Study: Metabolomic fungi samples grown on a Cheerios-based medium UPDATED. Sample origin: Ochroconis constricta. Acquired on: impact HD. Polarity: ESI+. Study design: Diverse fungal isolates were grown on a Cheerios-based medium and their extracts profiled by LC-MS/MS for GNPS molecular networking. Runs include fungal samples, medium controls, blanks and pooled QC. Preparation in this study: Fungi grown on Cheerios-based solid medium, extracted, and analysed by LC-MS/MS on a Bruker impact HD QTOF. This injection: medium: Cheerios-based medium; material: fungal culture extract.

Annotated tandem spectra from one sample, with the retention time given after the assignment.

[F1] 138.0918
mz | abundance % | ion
138.092 | 100 | C8H12NO+ (precursor)
136.113 | 4 | 
136.073 | 5 | 
123.071 | 5 | 
122.091 | 5 | 
121.089 | 46 | C8H11N+•
120.082 | 3 | C8H10N+ (loss of H2O)
110.096 | 9 | 
108.081 | 23 | C7H10N+ (loss of CH2O)
106.066 | 7 | C7H8N+ (loss of CH4O)
105.044 | 5 | 
96.078 | 8 | 
95.073 | 14 | 
94.065 | 15 | C6H8N+ (loss of C2H4O)
93.074 | 3 | 
79.057 | 4 | 
77.039 | 5 | C6H5+ (loss of C2H7NO)
Which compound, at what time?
Ion C8H12NO+, likely [M+H]+ of C8H11NO; structure open. Confidence 0.91. Retention time: 9.2 min.

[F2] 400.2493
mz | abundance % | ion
215.180 | 56 | C16H23+ (loss of C8H11NO4)
185.081 | 44 | C9H13O4+
182.082 | 45 | C9H12NO3+
177.165 | 26 | C13H21+
175.150 | 19 | 
174.040 | 66 | 
173.133 | 17 | C13H17+
161.132 | 29 | 
159.118 | 29 | C12H15+
157.015 | 19 | 
156.030 | 44 | C6H6NO4+
149.133 | 17 | C11H17+
147.117 | 23 | C11H15+
145.101 | 16 | 
142.051 | 23 | C6H8NO3+
139.003 | 46 | 
138.020 | 22 | C6H4NO3+
133.102 | 19 | C10H13+
130.051 | 16 | C5H8NO3+
129.019 | 100 | C5H5O4+
123.117 | 17 | C9H15+
121.102 | 34 | C9H13+
119.087 | 22 | C9H11+
111.009 | 20 | C5H3O3+
107.087 | 17 | C8H11+
105.071 | 17 | C8H9+
95.086 | 19 | C7H11+
93.070 | 26 | C7H9+
Annotation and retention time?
Ion C24H34NO4+, likely [M+H]+ of C24H33NO4; structure open. Confidence 0.94. Retention time: 5.7 min.
Ranked candidates for C24H33NO4 [M+H]+: Beauversetin, CC=CC=CC1C(C)=CC2CC(C)CCC2C1(C)C(O)=C1C(=O)NC(CO)C1=O (20%); Altersetin, CC=CC=CC1C=CC2CC(C)CCC2C1(C)C(=O)C1=C(O)C(C(C)O)NC1=O (9%); something else (71%)

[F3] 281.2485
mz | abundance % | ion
245.228 | 21 | C18H29+ (loss of 2 H2O)
189.165 | 14 | 
175.149 | 28 | 
165.130 | 22 | 
161.132 | 48 | 
151.111 | 13 | 
149.134 | 32 | C11H17+ (loss of C7H16O2)
147.118 | 53 | C11H15+ (loss of C7H18O2)
137.098 | 16 | 
135.117 | 15 | 
133.101 | 67 | C10H13+ (loss of C8H20O2)
123.117 | 20 | C9H15+ (loss of C9H18O2)
123.080 | 22 | 
121.102 | 69 | C9H13+ (loss of C9H20O2)
119.087 | 54 | C9H11+ (loss of C9H22O2)
111.118 | 22 | C8H15+ (loss of C10H18O2)
111.080 | 16 | C7H11O+ (loss of C11H22O)
109.102 | 47 | C8H13+ (loss of C10H20O2)
107.086 | 27 | C8H11+ (loss of C10H22O2)
105.071 | 28 | C8H9+ (loss of C10H24O2)
97.102 | 31 | C7H13+ (loss of C11H20O2)
95.087 | 100 | C7H11+ (loss of C11H22O2)
93.071 | 40 | C7H9+ (loss of C11H24O2)
91.055 | 41 | C7H7+ (loss of C11H26O2)
83.086 | 39 | C6H11+ (loss of C12H22O2)
81.071 | 65 | C6H9+
79.056 | 23 | C6H7+
69.072 | 59 | 
What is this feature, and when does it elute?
Composition C18H33O2+; not identified further. Confidence 1.00. Retention time: 5.1 min.

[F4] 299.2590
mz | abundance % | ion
279.233 | 5 | 
173.134 | 5 | 
161.133 | 14 | C12H17+ (loss of C6H18O3)
159.118 | 7 | C12H15+ (loss of C6H20O3)
149.133 | 11 | C11H17+ (loss of C7H18O3)
147.117 | 14 | C11H15+ (loss of C7H20O3)
145.102 | 10 | C11H13+ (loss of C7H22O3)
137.133 | 6 | C10H17+ (loss of C8H18O3)
135.118 | 18 | C10H15+ (loss of C8H20O3)
133.102 | 13 | C10H13+ (loss of C8H22O3)
131.087 | 10 | C10H11+ (loss of C8H24O3)
123.118 | 14 | C9H15+ (loss of C9H20O3)
123.082 | 5 | C8H11O+ (loss of C10H24O2)
121.101 | 18 | C9H13+ (loss of C9H22O3)
119.086 | 11 | C9H11+ (loss of C9H24O3)
110.105 | 6 | 
109.102 | 53 | C8H13+ (loss of C10H22O3)
107.086 | 20 | C8H11+ (loss of C10H24O3)
105.071 | 14 | C8H9+ (loss of C10H26O3)
96.090 | 11 | 
95.087 | 100 | C7H11+
93.071 | 22 | C7H9+
91.056 | 6 | 
83.086 | 5 | C6H11+
82.075 | 8 | 
81.071 | 66 | C6H9+
79.056 | 14 | C6H7+
67.056 | 15 | 
What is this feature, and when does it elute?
Ion C18H35O3+, likely [M+H]+ of C18H34O3; structure open. Confidence 0.82. Retention time: 4.9 min.

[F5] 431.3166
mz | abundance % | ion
431.322 | 7 | 
429.320 | 77 | 
414.308 | 4 | 
413.306 | 13 | C27H41O3+ (loss of H2O)
384.255 | 8 | 
355.265 | 6 | C24H35O2+ (loss of C3H8O2)
273.212 | 4 | 
272.210 | 20 | 
271.207 | 100 | C19H27O+ (loss of C8H16O3)
253.195 | 9 | 
213.165 | 5 | C16H21+
210.115 | 10 | 
188.056 | 6 | 
187.149 | 4 | C14H19+
175.149 | 3 | 
173.132 | 4 | 
170.046 | 3 | 
162.136 | 6 | 
161.133 | 45 | C12H17+
159.118 | 5 | C12H15+
157.101 | 3 | 
156.066 | 4 | 
149.132 | 5 | 
147.117 | 3 | 
140.035 | 4 | 
123.080 | 4 | C8H11O+
119.086 | 4 | 
107.086 | 3 | 
Identity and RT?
Ion C27H43O4+, likely [M+H]+ of C27H42O4; structure open. Confidence 0.94. Retention time: 5.5 min.
Ranked candidates for C27H42O4 [M+H]+: CC1C2C(CC3C4CCC5CC(O)CCC5(C)C4C=CC32C)OC12CCC(C)(O)CO2 (7%); 1beta-Hydroxycrabbogenin, C=C1CCC2(OC1)OC1CC3C4CCC5CC(O)CC(O)C5(C)C4CCC3(C)C1C2C (6%); something else (87%)

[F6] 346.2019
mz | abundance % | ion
346.205 | 6 | C20H28NO4+ (precursor)
328.192 | 5 | C20H26NO3+ (loss of H2O)
318.209 | 6 | C19H28NO3+ (loss of CO)
212.091 | 5 | 
203.144 | 4 | 
189.059 | 8 | 
188.056 | 65 | 
178.168 | 3 | 
177.164 | 14 | C13H21+ (loss of C7H7NO4)
171.051 | 4 | 
170.083 | 3 | 
170.046 | 43 | C7H8NO4+ (loss of C13H20)
162.134 | 4 | 
161.133 | 18 | C12H17+ (loss of C8H11NO4)
152.035 | 9 | C7H6NO3+ (loss of C13H22O)
147.116 | 5 | 
144.066 | 8 | C6H10NO3+
141.039 | 14 | 
140.034 | 100 | C6H6NO3+
133.102 | 3 | 
121.101 | 5 | C9H13+
119.086 | 7 | C9H11+
109.102 | 3 | 
107.085 | 3 | 
105.071 | 3 | 
95.085 | 4 | 
95.014 | 6 | C5H3O2+
93.070 | 3 | 
What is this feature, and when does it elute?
Composition C20H28NO4+; not identified further. Confidence 0.97. Retention time: 4.7 min.

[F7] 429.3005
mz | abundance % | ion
429.303 | 28 | C27H41O4+ (precursor)
413.305 | 13 | 
411.294 | 13 | 
393.283 | 8 | 
354.255 | 7 | 
353.248 | 18 | 
272.209 | 8 | 
271.206 | 64 | C19H27O+ (loss of C8H14O3)
270.194 | 23 | 
269.191 | 100 | C19H25O+ (loss of C8H16O3)
254.199 | 11 | 
253.196 | 46 | C19H25+ (loss of C8H16O4)
251.181 | 13 | C19H23+ (loss of C8H18O4)
188.057 | 8 | 
175.111 | 14 | 
173.134 | 42 | C13H17+
161.135 | 10 | 
159.118 | 19 | C12H15+
157.102 | 19 | C12H13+
147.117 | 12 | C11H15+
145.101 | 16 | C11H13+
133.103 | 9 | C10H13+
123.081 | 7 | C8H11O+
121.103 | 9 | C9H13+
113.060 | 11 | C6H9O2+
109.066 | 16 | C7H9O+
107.087 | 7 | C8H11+
97.066 | 21 | C6H9O+
What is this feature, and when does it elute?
Composition C27H41O4+; not identified further. Confidence 0.98. Retention time: 5.2 min.

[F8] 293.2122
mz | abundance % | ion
237.111 | 7 | 
179.143 | 9 | C12H19O+ (loss of C6H10O2)
165.128 | 23 | C11H17O+ (loss of C7H12O2)
161.133 | 4 | C12H17+ (loss of C6H12O3)
159.119 | 7 | C12H15+ (loss of C6H14O3)
151.111 | 5 | 
149.134 | 4 | C11H17+ (loss of C7H12O3)
147.117 | 10 | C11H15+ (loss of C7H14O3)
145.102 | 6 | C11H13+ (loss of C7H16O3)
137.096 | 5 | C9H13O+ (loss of C9H16O2)
137.060 | 32 | 
135.117 | 12 | C10H15+ (loss of C8H14O3)
133.102 | 5 | C10H13+ (loss of C8H16O3)
119.085 | 11 | C9H11+ (loss of C9H18O3)
110.069 | 9 | 
109.103 | 4 | 
109.066 | 100 | C7H9O+ (loss of C11H20O2)
107.087 | 12 | C8H11+ (loss of C10H18O3)
105.071 | 10 | C8H9+ (loss of C10H20O3)
95.086 | 8 | C7H11+ (loss of C11H18O3)
95.051 | 19 | 
93.072 | 8 | 
91.054 | 10 | C7H7+
83.051 | 8 | C5H7O+
81.072 | 18 | 
81.035 | 30 | 
79.055 | 12 | C6H7+
67.055 | 4 | C5H7+
Which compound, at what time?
Composition C18H29O3+; not identified further. Confidence 0.99. Retention time: 5.2 min.

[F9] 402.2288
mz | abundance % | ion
357.225 | 26 | 
356.223 | 100 | C22H30NO3+ (loss of CH2O2)
330.206 | 11 | 
246.113 | 21 | C14H16NO3+ (loss of C9H16O2)
232.097 | 21 | C13H14NO3+ (loss of C10H18O2)
220.096 | 13 | 
213.163 | 21 | 
198.077 | 29 | C9H12NO4+
196.095 | 12 | 
196.061 | 15 | C9H10NO4+
188.055 | 10 | 
187.150 | 47 | C14H19+
177.167 | 30 | 
175.148 | 10 | C13H19+
173.133 | 48 | C13H17+
170.083 | 39 | C8H12NO3+
170.046 | 10 | C7H8NO4+
159.117 | 18 | C12H15+
157.101 | 14 | C12H13+
156.066 | 42 | C7H10NO3+
152.071 | 27 | C8H10NO2+
144.067 | 27 | 
140.035 | 16 | C6H6NO3+
138.056 | 12 | C7H8NO2+
126.056 | 14 | C6H8NO2+
123.080 | 11 | C8H11O+
119.087 | 11 | C9H11+
109.102 | 13 | C8H13+
Identity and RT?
Ion C23H32NO5+, likely [M+H]+ of C23H31NO5; structure open. Confidence 0.94. Retention time: 4.8 min.

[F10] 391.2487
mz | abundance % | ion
391.246 | 4 | C23H35O5+ (precursor)
271.171 | 8 | C18H23O2+ (loss of C5H12O3)
253.161 | 6 | 
235.149 | 13 | 
229.159 | 16 | C16H21O+ (loss of C7H14O4)
225.164 | 14 | 
212.153 | 8 | 
211.149 | 57 | C16H19+ (loss of C7H16O5)
209.134 | 12 | C16H17+ (loss of C7H18O5)
201.165 | 7 | C15H21+ (loss of C8H14O5)
197.133 | 5 | C15H17+ (loss of C8H18O5)
187.148 | 8 | 
186.136 | 11 | 
185.133 | 93 | C14H17+
183.117 | 16 | C14H15+
171.116 | 6 | 
169.101 | 9 | 
160.120 | 9 | 
159.117 | 100 | C12H15+
157.102 | 21 | C12H13+
155.086 | 10 | C12H11+
149.024 | 6 | 
145.102 | 18 | C11H13+
144.093 | 8 | 
143.086 | 20 | C11H11+
131.086 | 9 | C10H11+
129.070 | 7 | C10H9+
105.070 | 6 | C8H9+
Identity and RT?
Level 2: Mevastatin | C23H34O5 | [M+H]+ | CCC(C)C(=O)OC1CCC=C2C=CC(C)C(CCC3CC(O)CC(=O)O3)C21. Retention time: 4.9 min.

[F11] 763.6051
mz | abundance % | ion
500.397 | 2 | 
395.306 | 4 | 
394.302 | 28 | 
393.298 | 100 | C22H42NaO4+
123.042 | 2 | 
Which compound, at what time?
Composition C44H84NaO8+; not identified further. Confidence 0.99. Retention time: 6.8 min.
